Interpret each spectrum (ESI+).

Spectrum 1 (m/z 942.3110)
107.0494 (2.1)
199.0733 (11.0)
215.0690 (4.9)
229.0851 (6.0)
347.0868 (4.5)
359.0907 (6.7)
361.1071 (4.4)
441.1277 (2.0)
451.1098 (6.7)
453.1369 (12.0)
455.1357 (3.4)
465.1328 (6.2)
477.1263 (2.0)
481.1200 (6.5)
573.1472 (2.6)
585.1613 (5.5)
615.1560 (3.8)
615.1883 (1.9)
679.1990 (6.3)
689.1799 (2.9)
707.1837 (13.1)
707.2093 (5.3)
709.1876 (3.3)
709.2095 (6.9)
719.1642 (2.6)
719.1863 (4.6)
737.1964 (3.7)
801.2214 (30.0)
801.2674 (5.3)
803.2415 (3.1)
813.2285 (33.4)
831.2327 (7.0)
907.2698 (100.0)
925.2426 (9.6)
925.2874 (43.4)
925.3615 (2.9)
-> Ion formula C56H48NO13+; adduct and structure open. Class: 2-arylbenzofuran flavonoids. Estimated probability 0.93. Observed at 3.7 min.
Peaks:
- 925.2874 = C56H45O13+ (loss of NH3)
- 907.2698 = C56H43O12+ (loss of H2O + NH3)
- 813.2285 = C50H37O11+
- 801.2674 = C50H41O10+
- 719.1863 = C44H31O10+
- 709.2095 = C43H33O10+
- 679.1990 = C42H31O9+
- 585.1613 = C29H29O13+
- 465.1328 = C29H21O6+
- 361.1071 = C22H17O5+
- 359.0907 = C22H15O5+
- 229.0851 = C14H13O3+
- 215.0690 = C13H11O3+

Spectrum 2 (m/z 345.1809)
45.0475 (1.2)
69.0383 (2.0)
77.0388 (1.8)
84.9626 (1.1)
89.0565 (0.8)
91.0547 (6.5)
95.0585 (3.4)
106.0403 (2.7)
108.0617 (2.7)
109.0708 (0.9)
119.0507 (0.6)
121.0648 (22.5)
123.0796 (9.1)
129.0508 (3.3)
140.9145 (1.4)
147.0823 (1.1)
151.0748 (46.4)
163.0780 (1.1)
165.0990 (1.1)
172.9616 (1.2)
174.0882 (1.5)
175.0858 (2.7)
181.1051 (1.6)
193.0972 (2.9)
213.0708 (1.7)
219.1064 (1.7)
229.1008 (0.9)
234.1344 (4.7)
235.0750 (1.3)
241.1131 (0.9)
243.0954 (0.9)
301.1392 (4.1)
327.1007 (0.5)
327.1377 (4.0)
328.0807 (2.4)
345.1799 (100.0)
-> C19H25N2O4+; most likely C19H24N2O4 as [M+H]+. No structure assigned. Estimated probability 0.85. Observed at 2.9 min.
Peaks:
- 345.1799 = C19H25N2O4+ precursor
- 193.0972 = C10H13N2O2+
- 175.0858 = C10H11N2O+
- 151.0748 = C9H11O2+
- 123.0796 = C8H11O+
- 121.0648 = C8H9O+
- 91.0547 = C7H7+

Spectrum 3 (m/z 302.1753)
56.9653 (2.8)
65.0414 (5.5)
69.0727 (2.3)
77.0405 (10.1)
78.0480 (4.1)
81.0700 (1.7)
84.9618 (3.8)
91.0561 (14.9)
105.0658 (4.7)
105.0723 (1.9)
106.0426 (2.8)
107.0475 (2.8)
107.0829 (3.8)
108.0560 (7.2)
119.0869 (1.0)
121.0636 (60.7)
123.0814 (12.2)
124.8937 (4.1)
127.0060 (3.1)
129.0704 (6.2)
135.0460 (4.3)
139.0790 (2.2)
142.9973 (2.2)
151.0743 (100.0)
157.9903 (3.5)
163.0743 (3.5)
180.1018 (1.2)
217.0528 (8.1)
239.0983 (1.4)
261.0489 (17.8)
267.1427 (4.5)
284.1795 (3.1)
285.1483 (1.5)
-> Ion formula C18H24NO3+; adduct and structure open. Class: Benzene and substituted derivatives. Estimated probability 0.95. Observed at 3.7 min.
Peaks:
- 151.0743 = C9H11O2+
- 129.0704 = C10H9+
- 123.0814 = C8H11O+
- 121.0636 = C8H9O+

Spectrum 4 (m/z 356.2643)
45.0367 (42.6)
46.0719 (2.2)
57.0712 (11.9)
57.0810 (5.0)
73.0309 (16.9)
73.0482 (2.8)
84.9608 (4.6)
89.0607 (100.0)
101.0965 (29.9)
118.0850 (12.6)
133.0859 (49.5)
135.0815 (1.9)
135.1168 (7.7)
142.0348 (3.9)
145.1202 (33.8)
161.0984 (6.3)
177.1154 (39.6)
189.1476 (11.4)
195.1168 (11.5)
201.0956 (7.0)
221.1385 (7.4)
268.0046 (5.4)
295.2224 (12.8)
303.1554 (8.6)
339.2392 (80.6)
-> Ion formula C16H38NO7+; adduct and structure open. Class: Organooxygen compounds. Estimated probability 1.00. Observed at 3.9 min.
Peaks:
- 339.2392 = C16H35O7+ (loss of NH3)
- 189.1476 = C10H21O3+
- 135.1168 = C10H15+
- 133.0859 = C6H13O3+
- 101.0965 = C6H13O+
- 89.0607 = C4H9O2+
- 57.0712 = C4H9+

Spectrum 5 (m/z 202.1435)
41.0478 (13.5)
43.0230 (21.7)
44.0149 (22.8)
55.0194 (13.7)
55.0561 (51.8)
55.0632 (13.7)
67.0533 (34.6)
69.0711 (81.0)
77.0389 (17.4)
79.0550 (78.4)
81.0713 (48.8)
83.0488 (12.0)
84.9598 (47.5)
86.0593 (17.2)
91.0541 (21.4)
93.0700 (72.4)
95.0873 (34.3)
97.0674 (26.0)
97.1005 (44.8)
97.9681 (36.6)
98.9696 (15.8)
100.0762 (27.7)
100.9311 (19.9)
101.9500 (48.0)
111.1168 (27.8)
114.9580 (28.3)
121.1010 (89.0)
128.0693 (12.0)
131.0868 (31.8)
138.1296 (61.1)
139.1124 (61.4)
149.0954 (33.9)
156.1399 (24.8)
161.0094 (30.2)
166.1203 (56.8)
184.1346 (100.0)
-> C10H20NO3+; most likely C10H19NO3 as [M+H]+. No structure assigned. Class: Fatty Acyls. Estimated probability 0.96. Observed at 3.3 min.
Peaks:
- 184.1346 = C10H18NO2+ (loss of H2O)
- 149.0954 = C10H13O+ (loss of 2 H2O + NH3)
- 139.1124 = C9H15O+ (loss of CH5NO2)
- 131.0868 = C10H11+ (loss of H9NO3)
- 128.0693 = C6H10NO2+ (loss of C4H10O)
- 121.1010 = C9H13+ (loss of CH7NO3)
- 111.1168 = C8H15+ (loss of C2H5NO3)
- 100.0762 = C5H10NO+
- 97.1005 = C7H13+
- 93.0700 = C7H9+
- 91.0541 = C7H7+
- 86.0593 = C4H8NO+
- 83.0488 = C5H7O+
- 81.0713 = C6H9+
- 79.0550 = C6H7+
- 77.0389 = C6H5+
- 69.0711 = C5H9+
- 67.0533 = C5H7+
Possible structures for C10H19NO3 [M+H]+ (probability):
- 10-amino-10-oxodecanoic acid, NC(=O)CCCCCCCCC(=O)O: 0.40
- something else: 0.60

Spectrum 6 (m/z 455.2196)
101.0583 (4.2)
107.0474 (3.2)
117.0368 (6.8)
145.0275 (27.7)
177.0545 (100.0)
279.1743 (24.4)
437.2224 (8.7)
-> C25H31N2O6+; most likely C25H30N2O6 as [M+H]+. No structure assigned. Estimated probability 0.98. Observed at 3.7 min.
Peaks:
- 279.1743 = C20H23O+
- 177.0545 = C10H9O3+
- 145.0275 = C9H5O2+
- 101.0583 = C5H9O2+
Possible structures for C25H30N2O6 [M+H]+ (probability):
- COc1cc(C=CC(=O)NCCCCCNC(=O)C=Cc2ccc(O)c(OC)c2)ccc1O (in silico): 0.21
- something else: 0.79

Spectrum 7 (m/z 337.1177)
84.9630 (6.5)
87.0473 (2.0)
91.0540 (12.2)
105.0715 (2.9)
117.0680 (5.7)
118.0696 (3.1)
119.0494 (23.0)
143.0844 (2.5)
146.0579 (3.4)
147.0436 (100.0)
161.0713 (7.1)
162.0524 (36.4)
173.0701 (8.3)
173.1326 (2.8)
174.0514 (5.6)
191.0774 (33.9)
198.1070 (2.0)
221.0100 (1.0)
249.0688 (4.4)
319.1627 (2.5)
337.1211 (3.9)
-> Ion formula C19H17N2O4+; adduct and structure open. Estimated probability 0.98. Observed at 3.1 min.
Peaks:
- 337.1211 = C19H17N2O4+ precursor
- 173.0701 = C10H9N2O+
- 161.0713 = C9H9N2O+
- 147.0436 = C9H7O2+
- 119.0494 = C8H7O+
- 91.0540 = C7H7+

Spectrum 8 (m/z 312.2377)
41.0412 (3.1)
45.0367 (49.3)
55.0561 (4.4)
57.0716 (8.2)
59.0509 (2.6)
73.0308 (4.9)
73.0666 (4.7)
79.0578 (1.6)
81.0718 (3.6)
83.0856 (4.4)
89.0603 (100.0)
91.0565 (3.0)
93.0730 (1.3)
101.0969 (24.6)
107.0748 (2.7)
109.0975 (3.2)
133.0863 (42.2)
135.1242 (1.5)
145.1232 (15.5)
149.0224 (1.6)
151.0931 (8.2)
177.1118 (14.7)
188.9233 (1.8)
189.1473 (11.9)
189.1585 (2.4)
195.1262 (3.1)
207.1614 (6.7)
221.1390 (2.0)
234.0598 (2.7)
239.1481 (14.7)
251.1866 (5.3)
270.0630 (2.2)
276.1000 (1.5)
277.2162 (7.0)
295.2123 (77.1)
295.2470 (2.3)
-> C14H34NO6+; most likely C14H30O6 as [M+NH4]+. No structure assigned. Class: Organooxygen compounds. Estimated probability 0.92. Observed at 3.9 min.
Peaks:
- 295.2123 = C14H31O6+ (loss of NH3)
- 251.1866 = C12H27O5+ (loss of C2H7NO)
- 239.1481 = C10H23O6+ (loss of C4H11N)
- 145.1232 = C8H17O2+
- 133.0863 = C6H13O3+
- 101.0969 = C6H13O+
- 89.0603 = C4H9O2+
- 83.0856 = C6H11+
Possible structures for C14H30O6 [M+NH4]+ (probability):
- 2-[2-[2-[2-(2-butoxyethoxy)ethoxy]ethoxy]ethoxy]ethanol, CCCCOCCOCCOCCOCCOCCO: 0.46
- something else: 0.54

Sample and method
Source given for the study: unidentified soil organisms
Mass spectrometer: TripleTOF 5600
Study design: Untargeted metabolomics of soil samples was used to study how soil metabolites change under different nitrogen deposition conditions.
Method: positive mode, TripleTOF 5600
Material: soil
Dataset: Nitrogen deposition soil samples
Keywords: untargeted soil metabolomics
